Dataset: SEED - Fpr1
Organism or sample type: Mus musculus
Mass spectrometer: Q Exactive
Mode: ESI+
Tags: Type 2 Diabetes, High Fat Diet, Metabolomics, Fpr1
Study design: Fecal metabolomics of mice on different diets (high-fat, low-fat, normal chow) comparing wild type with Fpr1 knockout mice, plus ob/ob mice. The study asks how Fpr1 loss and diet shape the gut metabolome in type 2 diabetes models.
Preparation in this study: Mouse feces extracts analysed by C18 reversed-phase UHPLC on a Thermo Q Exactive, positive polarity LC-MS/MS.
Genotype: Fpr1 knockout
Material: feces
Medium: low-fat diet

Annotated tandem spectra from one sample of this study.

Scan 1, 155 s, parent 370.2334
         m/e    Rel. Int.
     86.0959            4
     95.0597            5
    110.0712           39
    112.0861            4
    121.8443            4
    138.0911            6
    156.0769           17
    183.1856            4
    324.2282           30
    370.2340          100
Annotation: Ion formula probably C18H32N3O5+. Class: Carboxylic acids and derivatives.
Peak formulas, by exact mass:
86.0959 = C5H12N+
95.0597 = C5H7N2+
110.0712 = C5H8N3+
112.0861 = C5H10N3+
138.0911 = C8H12NO+
156.0769 = C6H10N3O2+
183.1856 = C11H23N2+
324.2282 = C17H30N3O3+
370.2340 = C18H32N3O5+ precursor

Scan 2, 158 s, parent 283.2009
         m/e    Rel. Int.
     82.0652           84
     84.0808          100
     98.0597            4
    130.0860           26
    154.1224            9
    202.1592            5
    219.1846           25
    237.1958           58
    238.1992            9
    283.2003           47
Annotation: Composition C15H27N2O3+; not identified further. Class: Carboxylic acids and derivatives.
Peak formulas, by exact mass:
82.0652 = C5H8N+
84.0808 = C5H10N+
130.0860 = C6H12NO2+
154.1224 = C9H16NO+
202.1592 = C14H20N+
219.1846 = C14H23N2+
237.1958 = C14H25N2O+
283.2003 = C15H27N2O3+ precursor

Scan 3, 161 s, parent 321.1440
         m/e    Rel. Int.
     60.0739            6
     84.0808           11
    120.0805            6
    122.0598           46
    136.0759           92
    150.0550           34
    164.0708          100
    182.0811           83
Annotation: Composition C16H21N2O5+; not identified further.
Peak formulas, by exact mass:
84.0808 = C5H10N+
120.0805 = C8H10N+
122.0598 = C7H8NO+
136.0759 = C8H10NO+
150.0550 = C8H8NO2+
164.0708 = C9H10NO2+
182.0811 = C9H12NO3+

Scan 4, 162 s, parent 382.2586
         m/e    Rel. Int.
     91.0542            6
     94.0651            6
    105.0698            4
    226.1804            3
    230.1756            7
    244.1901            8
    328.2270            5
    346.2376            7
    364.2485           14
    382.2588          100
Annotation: Ion C21H36NO5+, likely [M+H]+ of C21H35NO5; structure open.
Peak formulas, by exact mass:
91.0542 = C7H7+
94.0651 = C6H8N+
105.0698 = C8H9+
226.1804 = C13H24NO2+
230.1756 = C12H24NO3+
244.1901 = C13H26NO3+
328.2270 = C21H30NO2+
346.2376 = C21H32NO3+
364.2485 = C21H34NO4+
382.2588 = C21H36NO5+ precursor

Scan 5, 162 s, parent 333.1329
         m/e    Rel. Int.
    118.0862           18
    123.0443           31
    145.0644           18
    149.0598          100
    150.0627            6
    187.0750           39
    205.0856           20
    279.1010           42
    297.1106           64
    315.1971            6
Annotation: Composition C18H21O6+; not identified further.
Peak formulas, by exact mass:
123.0443 = C7H7O2+
145.0644 = C10H9O+
149.0598 = C9H9O2+
187.0750 = C12H11O2+
205.0856 = C12H13O3+
279.1010 = C18H15O3+

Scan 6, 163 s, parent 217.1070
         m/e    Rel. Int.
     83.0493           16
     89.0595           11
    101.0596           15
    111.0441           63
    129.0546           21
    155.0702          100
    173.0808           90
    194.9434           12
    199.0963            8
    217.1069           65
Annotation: Composition C10H17O5+; not identified further.
Peak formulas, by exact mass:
83.0493 = C5H7O+
89.0595 = C4H9O2+
101.0596 = C5H9O2+
111.0441 = C6H7O2+
129.0546 = C6H9O3+
155.0702 = C8H11O3+
173.0808 = C8H13O4+
199.0963 = C10H15O4+
217.1069 = C10H17O5+ precursor

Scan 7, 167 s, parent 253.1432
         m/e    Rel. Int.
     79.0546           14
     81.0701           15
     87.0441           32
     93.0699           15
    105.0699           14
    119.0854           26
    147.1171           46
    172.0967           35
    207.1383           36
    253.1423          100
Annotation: Ion C14H21O4+, likely [M+H]+ of C14H20O4; structure open.
Peak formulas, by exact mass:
79.0546 = C6H7+
81.0701 = C6H9+
87.0441 = C4H7O2+
93.0699 = C7H9+
105.0699 = C8H9+
119.0854 = C9H11+
147.1171 = C11H15+
207.1383 = C13H19O2+
253.1423 = C14H21O4+ precursor
Candidates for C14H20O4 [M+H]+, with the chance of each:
0.18 2-[3-(carboxymethyl)-1-adamantyl]acetic acid, O=C(O)CC12CC3CC(C1)CC(CC(=O)O)(C3)C2
0.05 O=C(O)CC1CC2CC1C1C(CC(=O)O)CCC21
0.04 2-[1-(carboxymethyl)-2-adamantyl]acetic acid, O=C(O)CC1C2CC3CC(C2)CC1(CC(=O)O)C3
0.73 other

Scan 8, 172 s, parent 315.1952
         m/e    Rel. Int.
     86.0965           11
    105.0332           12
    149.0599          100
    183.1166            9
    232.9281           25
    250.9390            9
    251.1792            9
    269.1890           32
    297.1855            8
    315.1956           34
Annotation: Formula only (level 4): ion C20H27O3+; adduct uncertain.
Peak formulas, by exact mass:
105.0332 = C7H5O+
149.0599 = C9H9O2+
183.1166 = C14H15+
251.1792 = C19H23+
269.1890 = C19H25O+
297.1855 = C20H25O2+
315.1956 = C20H27O3+ precursor

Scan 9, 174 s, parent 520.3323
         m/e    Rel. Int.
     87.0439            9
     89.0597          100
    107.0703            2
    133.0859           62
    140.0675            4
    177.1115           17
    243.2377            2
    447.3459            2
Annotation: undecaethylene glycol, OCCOCCOCCOCCOCCOCCOCCOCCOCCOCCOCCO; C22H46O12, [M+NH4]+. No standard was run. Class: Organooxygen compounds.
Peak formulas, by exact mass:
87.0439 = C4H7O2+
89.0597 = C4H9O2+ (piece *CCOCCO)
133.0859 = C6H13O3+ (piece *CCOCCOCCO)
177.1115 = C8H17O4+ (piece *CCOCCOCCOCCO)
Candidates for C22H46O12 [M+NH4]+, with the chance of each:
0.96 undecaethylene glycol, OCCOCCOCCOCCOCCOCCOCCOCCOCCOCCOCCO
0.04 other

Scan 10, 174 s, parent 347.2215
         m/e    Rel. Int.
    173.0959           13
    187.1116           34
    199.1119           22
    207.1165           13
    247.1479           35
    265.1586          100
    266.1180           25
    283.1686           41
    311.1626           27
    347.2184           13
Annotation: Composition C21H31O4+; not identified further.
Peak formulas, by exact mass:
173.0959 = C12H13O+
187.1116 = C13H15O+
199.1119 = C14H15O+
247.1479 = C19H19+
265.1586 = C19H21O+
283.1686 = C19H23O2+
347.2184 = C21H31O4+ precursor

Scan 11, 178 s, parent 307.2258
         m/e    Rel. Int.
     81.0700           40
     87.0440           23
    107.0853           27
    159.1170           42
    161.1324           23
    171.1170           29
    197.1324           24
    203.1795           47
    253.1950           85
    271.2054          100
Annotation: Ion C19H31O3+, likely [M+H]+ of C19H30O3; structure open. Class: Steroids and steroid derivatives.
Peak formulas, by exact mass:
81.0700 = C6H9+
87.0440 = C4H7O2+
107.0853 = C8H11+
159.1170 = C12H15+
161.1324 = C12H17+
203.1795 = C15H23+
253.1950 = C19H25+
271.2054 = C19H27O+
Candidates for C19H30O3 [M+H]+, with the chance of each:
0.12 CC12CC(O)C3C(CCC4CC(O)CCC43C)C1CCC2=O
0.12 Androstenetriol, CC12CCC(O)CC1=CCC1C2CCC2(C)C(O)C(O)CC12
0.07 3beta,7alpha-dihydroxy-5alpha-androstan-17-one, CC12CCC3C(C(O)CC4CC(O)CCC43C)C1CCC2=O
0.05 CC12CCC(O)CC1=CCC1C2CCC2(C)C(O)CC(O)C12
0.04 CC12CCC3C(CC(O)C4CC(O)CCC43C)C1CCC2=O
0.60 other

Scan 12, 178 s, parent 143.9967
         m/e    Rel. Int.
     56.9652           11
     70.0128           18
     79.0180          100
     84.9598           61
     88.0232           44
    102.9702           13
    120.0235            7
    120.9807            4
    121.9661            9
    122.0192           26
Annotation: Unknown.
